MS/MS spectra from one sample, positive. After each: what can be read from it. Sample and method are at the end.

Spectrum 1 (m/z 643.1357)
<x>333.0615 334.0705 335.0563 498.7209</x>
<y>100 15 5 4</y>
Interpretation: The ion is C24H28N8NaO8S2+. Estimated probability 0.98. Retention 231 s.

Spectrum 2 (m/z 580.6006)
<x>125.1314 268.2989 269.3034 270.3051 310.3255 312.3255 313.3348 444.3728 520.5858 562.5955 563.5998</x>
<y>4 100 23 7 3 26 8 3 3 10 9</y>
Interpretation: Ion C38H78NO2+, likely [M+H]+ of C38H77NO2; structure open. Estimated probability 0.93. Retention 651 s.
Assigned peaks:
  268.2989 C18H38N+
  312.3255 C20H42NO+
  562.5955 C38H76NO+

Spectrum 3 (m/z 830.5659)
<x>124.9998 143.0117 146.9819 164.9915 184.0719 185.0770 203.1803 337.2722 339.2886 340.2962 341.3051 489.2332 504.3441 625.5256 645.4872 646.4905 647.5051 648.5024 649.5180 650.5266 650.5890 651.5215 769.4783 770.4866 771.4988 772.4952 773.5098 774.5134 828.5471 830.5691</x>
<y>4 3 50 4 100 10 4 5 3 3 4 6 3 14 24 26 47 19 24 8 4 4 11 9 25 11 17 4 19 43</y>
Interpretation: The ion is C46H82NNaO8P+. Estimated probability 0.94. Retention 596 s.
Assigned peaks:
  146.9819 C2H5NaO4P+
  203.1803 C15H23+
  771.4988 C43H73NaO8P+
  772.4952 C42H72NNaO8P+
  773.5098 C43H75NaO8P+
  830.5691 C46H82NNaO8P+ precursor

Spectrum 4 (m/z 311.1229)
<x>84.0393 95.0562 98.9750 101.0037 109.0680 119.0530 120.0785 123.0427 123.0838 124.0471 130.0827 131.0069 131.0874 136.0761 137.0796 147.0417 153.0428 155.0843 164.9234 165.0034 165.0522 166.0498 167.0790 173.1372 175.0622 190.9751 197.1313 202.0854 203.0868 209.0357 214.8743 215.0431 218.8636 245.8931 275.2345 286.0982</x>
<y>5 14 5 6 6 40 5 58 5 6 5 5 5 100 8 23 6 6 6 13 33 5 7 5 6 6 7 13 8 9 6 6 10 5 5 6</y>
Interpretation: Ion C14H19N2O6+, likely [M+H]+ of C14H18N2O6; structure open. Class: Carboxylic acids and derivatives. Estimated probability 0.93. Retention 33 s.
Chance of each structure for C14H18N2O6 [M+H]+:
  Glutamyltyrosine, NC(CCC(=O)NC(Cc1ccc(O)cc1)C(=O)O)C(=O)O, p=0.37
  tyrosylglutamic acid, NC(Cc1ccc(O)cc1)C(=O)NC(CCC(=O)O)C(=O)O, p=0.07
  alpha-Glutamyl-Tyrosine, NC(CCC(=O)O)C(=O)NC(Cc1ccc(O)cc1)C(=O)O, p=0.04
  not listed, p=0.52
Assigned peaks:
  123.0427 C7H7O2+
  131.0069 C3H3N2O4+
  136.0761 C8H10NO+
  147.0417 C4H7N2O4+
  155.0843 C12H11+
  165.0522 C4H9N2O5+
  166.0498 C8H8NO3+
  202.0854 C12H12NO2+
  215.0431 C11H7N2O3+

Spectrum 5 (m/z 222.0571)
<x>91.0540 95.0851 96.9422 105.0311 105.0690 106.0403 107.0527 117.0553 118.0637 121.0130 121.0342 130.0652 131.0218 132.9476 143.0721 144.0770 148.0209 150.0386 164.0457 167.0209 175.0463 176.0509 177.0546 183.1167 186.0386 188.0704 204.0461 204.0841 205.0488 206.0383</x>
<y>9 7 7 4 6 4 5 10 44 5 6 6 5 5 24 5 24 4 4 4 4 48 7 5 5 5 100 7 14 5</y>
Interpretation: Ion C11H12NO2S+, likely [M+H]+ of C11H11NO2S; structure open. Estimated probability 0.94. Retention 215 s.
Chance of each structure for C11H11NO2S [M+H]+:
  3-(2-sulfanylidene-1,3-dihydroindol-3-yl)propanoic acid, O=C(O)CCC1C(=S)Nc2ccccc21, p=0.10
  not listed, p=0.90
Assigned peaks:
  91.0540 C7H7+
  105.0690 C8H9+
  118.0637 C8H8N+
  130.0652 C9H8N+
  148.0209 C8H6NS+
  150.0386 C8H8NS+
  176.0509 C10H10NS+
  186.0386 C11H8NS+
  188.0704 C11H10NO2+
  204.0461 C11H10NOS+

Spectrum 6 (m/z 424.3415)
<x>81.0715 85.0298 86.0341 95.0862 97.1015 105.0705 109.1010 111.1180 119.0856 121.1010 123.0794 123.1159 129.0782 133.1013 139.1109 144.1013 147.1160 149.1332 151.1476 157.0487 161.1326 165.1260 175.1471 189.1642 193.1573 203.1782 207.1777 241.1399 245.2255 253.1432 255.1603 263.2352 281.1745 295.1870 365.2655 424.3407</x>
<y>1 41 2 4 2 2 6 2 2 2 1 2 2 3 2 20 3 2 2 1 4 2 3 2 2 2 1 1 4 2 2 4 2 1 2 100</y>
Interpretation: Lipid CAR 18:2 (C25H46NO4, [M]+); chains and positions are not fixed. Estimated probability 0.91. Retention 388 s.
Assigned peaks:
  85.0298 C4H5O2+
  95.0862 C7H11+
  109.1010 C8H13+
  119.0856 C9H11+
  121.1010 C9H13+
  123.1159 C9H15+
  133.1013 C10H13+
  139.1109 C9H15O+
  144.1013 C7H14NO2+
  147.1160 C11H15+
  149.1332 C11H17+
  151.1476 C11H19+
  161.1326 C12H17+
  165.1260 C11H17O+
  175.1471 C13H19+
  193.1573 C13H21O+
  245.2255 C18H29+
  255.1603 C14H23O4+
  263.2352 C18H31O+
  281.1745 C16H25O4+
  365.2655 C22H37O4+
  424.3407 C25H46NO4+ precursor

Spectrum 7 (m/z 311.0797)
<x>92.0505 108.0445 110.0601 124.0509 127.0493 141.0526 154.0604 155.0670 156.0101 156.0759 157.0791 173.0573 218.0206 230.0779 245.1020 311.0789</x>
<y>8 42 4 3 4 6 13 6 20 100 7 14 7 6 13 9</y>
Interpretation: The ion is C12H15N4O4S+. Class: Benzene and substituted derivatives. Estimated probability 1.00. Retention 230 s.
Assigned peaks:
  92.0505 C6H6N+
  108.0445 C6H6NO+
  154.0604 C6H8N3O2+
  156.0759 C6H10N3O2+
  173.0573 C6H9N2O4+
  245.1020 C12H13N4O2+
  311.0789 C12H15N4O4S+ precursor

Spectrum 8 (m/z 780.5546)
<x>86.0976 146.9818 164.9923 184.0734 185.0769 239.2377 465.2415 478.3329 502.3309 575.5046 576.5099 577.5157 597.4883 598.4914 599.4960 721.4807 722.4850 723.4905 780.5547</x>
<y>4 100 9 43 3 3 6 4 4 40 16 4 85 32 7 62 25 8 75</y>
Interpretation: The ion is C42H80NNaO8P+. Estimated probability 0.99. Retention 452 s.
Assigned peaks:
  146.9818 C2H5NaO4P+
  164.9923 C2H7NaO5P+
  721.4807 C39H71NaO8P+
  780.5547 C42H80NNaO8P+ precursor

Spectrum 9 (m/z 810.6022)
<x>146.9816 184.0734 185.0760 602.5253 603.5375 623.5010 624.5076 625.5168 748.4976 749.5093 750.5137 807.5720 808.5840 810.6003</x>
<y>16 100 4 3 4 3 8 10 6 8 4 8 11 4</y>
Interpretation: Ion C46H85NO8P+, likely [M+H]+ of C46H84NO8P; structure open. Class: Glycerophospholipids. Estimated probability 0.93. Retention 502 s.
Assigned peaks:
  603.5375 C39H71O4+
  624.5076 C37H71NO4P+
  810.6003 C46H85NO8P+ precursor

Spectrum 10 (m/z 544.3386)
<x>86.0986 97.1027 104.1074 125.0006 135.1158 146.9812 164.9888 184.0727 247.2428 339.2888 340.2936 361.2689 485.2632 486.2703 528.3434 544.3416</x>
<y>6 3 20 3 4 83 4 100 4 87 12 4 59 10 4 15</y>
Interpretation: The ion is C26H52NNaO7P+. Estimated probability 0.95. Retention 396 s.
Assigned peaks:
  104.1074 C5H14NO+
  146.9812 C2H5NaO4P+
  485.2632 C23H43NaO7P+
  544.3416 C26H52NNaO7P+ precursor

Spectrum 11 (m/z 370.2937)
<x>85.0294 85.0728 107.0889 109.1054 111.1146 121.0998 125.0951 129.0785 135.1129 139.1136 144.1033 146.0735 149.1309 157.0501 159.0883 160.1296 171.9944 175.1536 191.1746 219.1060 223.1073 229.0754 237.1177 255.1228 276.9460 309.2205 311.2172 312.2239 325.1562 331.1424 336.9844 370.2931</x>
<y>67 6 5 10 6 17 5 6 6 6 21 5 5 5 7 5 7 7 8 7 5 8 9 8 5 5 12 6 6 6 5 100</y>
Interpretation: Lipid: CAR 14:1 (C21H39NO4, [M+H]+). Retention 347 s.
Assigned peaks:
  85.0294 C4H5O2+
  121.0998 C9H13+
  125.0951 C8H13O+
  144.1033 C7H14NO2+
  149.1309 C11H17+
  157.0501 C7H9O4+
  370.2931 C21H40NO4+ precursor

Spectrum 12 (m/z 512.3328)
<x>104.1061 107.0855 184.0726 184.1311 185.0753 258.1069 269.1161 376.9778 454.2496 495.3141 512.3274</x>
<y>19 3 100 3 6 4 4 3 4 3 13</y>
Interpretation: Ion C24H51NO8P+, likely [M+H]+ of C24H50NO8P; structure open. Estimated probability 0.93. Retention 307 s.
Assigned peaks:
  104.1061 C5H14NO+

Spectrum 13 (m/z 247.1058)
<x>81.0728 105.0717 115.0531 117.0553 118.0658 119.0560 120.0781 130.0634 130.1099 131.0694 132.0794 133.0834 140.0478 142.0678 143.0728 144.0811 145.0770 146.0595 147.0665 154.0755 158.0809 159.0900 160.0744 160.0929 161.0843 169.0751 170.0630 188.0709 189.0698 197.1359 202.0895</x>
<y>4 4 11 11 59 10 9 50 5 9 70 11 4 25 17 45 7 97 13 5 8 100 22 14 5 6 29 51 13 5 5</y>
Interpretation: Neutral formula C13H14N2O3 ([M+H]+); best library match N-Acetyltryptophan, SMILES C(C)(=O)NC(Cc1c[nH]c2ccccc12)C(=O)O. Retention 188 s.
Assigned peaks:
  115.0531 C9H7+
  117.0553 C5H9O3+
  118.0658 C8H8N+ from *c1c[nH]c2ccccc12
  130.0634 C9H8N+ indolylmethyl (quinolinium)
  132.0794 C9H10N+ from *Cc1c[nH]c2ccccc12
  144.0811 C10H10N+
  146.0595 C9H8NO+
  158.0809 C7H12NO3+
  159.0900 C10H11N2+ tryptophan immonium
  160.0744 C10H10NO+
  169.0751 C11H9N2+
  188.0709 C11H10NO2+ from *C(Cc1c[nH]c2ccccc12)C(=O)O

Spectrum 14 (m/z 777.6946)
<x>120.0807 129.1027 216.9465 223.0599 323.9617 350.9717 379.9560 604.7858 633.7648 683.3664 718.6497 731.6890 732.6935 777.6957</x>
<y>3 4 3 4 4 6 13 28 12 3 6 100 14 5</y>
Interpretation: The ion is C47H94NaO6+. Class: Carboxylic acids and derivatives. Estimated probability 0.92. Retention 284 s.
Assigned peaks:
  731.6890 C46H92NaO4+
  777.6957 C47H94NaO6+ precursor

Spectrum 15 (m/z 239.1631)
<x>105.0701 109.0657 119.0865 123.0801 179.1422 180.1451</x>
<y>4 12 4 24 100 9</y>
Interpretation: Ion C14H23O3+, likely [M+H]+ of C14H22O3; structure open. Estimated probability 0.98. Retention 382 s.
Chance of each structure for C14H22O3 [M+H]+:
  3,4-Dimethyl-5-pentyl-2-furanpropanoic acid, CCCCCc1oc(CCC(=O)O)c(C)c1C, p=0.25
  not listed, p=0.75
Assigned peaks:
  109.0657 C7H9O+
  123.0801 C8H11O+
  179.1422 C12H19O+

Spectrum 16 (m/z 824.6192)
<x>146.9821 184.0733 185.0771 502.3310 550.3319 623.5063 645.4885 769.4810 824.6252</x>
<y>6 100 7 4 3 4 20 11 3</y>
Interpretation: Ion C47H87NO8P+, likely [M+H]+ of C47H86NO8P; structure open. Class: Glycerophospholipids. Estimated probability 0.92. Retention 523 s.
Assigned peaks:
  645.4885 C36H70O7P+
  824.6252 C47H87NO8P+ precursor

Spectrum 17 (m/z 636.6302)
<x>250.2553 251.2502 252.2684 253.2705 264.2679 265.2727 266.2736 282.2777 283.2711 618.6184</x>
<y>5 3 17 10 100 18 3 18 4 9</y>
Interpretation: ceramide; Cer 18:1;O2/23:0; C41H81NO3; [M+H]+. Retention 688 s.
Assigned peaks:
  250.2553 C17H32N+
  252.2684 C17H34N+
  264.2679 C18H34N+
  282.2777 C18H36NO+
  618.6184 C41H80NO2+

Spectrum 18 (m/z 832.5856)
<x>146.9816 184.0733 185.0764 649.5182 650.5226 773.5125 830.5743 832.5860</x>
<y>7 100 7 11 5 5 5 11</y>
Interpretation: Ion C48H83NO8P+, likely [M+H]+ of C48H82NO8P; structure open. Class: Glycerophospholipids. Estimated probability 0.96. Retention 564 s.
Assigned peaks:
  773.5125 C45H74O8P+
  832.5860 C48H83NO8P+ precursor

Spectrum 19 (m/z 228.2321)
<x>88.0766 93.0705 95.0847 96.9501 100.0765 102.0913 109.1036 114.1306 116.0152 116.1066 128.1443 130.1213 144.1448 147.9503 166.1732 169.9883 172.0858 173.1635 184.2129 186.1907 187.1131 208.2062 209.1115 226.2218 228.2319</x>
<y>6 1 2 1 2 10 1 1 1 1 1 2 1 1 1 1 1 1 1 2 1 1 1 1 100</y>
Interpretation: The ion is C14H30NO+. Estimated probability 0.90. Retention 418 s.
Chance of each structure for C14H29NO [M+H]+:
  NN-Dimethyllauramide, CCCCCCCCCCCC(=O)N(C)C, p=0.13
  N-heptylheptanamide, CCCCCCCNC(=O)CCCCCC, p=0.08
  Tetradecanamide, CCCCCCCCCCCCCC(N)=O, p=0.07
  not listed, p=0.72
Assigned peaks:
  88.0766 C4H10NO+
  93.0705 C7H9+
  95.0847 C7H11+
  100.0765 C5H10NO+
  102.0913 C5H12NO+
  116.1066 C6H14NO+
  128.1443 C8H18N+
  130.1213 C7H16NO+
  228.2319 C14H30NO+ precursor

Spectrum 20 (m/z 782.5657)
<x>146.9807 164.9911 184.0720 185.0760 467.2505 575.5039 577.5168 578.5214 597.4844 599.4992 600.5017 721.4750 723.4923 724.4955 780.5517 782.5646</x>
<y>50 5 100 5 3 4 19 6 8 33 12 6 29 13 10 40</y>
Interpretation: C42H82NO8P, [M+Na]+: PC 34:1 or an isomer (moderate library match). Retention 728 s.
Assigned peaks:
  146.9807 C2H5NaO4P+
  723.4923 C39H73NaO8P+
  782.5646 C42H82NNaO8P+ precursor

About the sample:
Organism or sample type: Mus musculus
MS platform: impact
Sample metadata: health: colorectal cancer; material: caecum tissue; method: C18 RP-UHPLC, Bruker Maxis Impact, positive ESI; extract: methanol-water (1:1)
Project: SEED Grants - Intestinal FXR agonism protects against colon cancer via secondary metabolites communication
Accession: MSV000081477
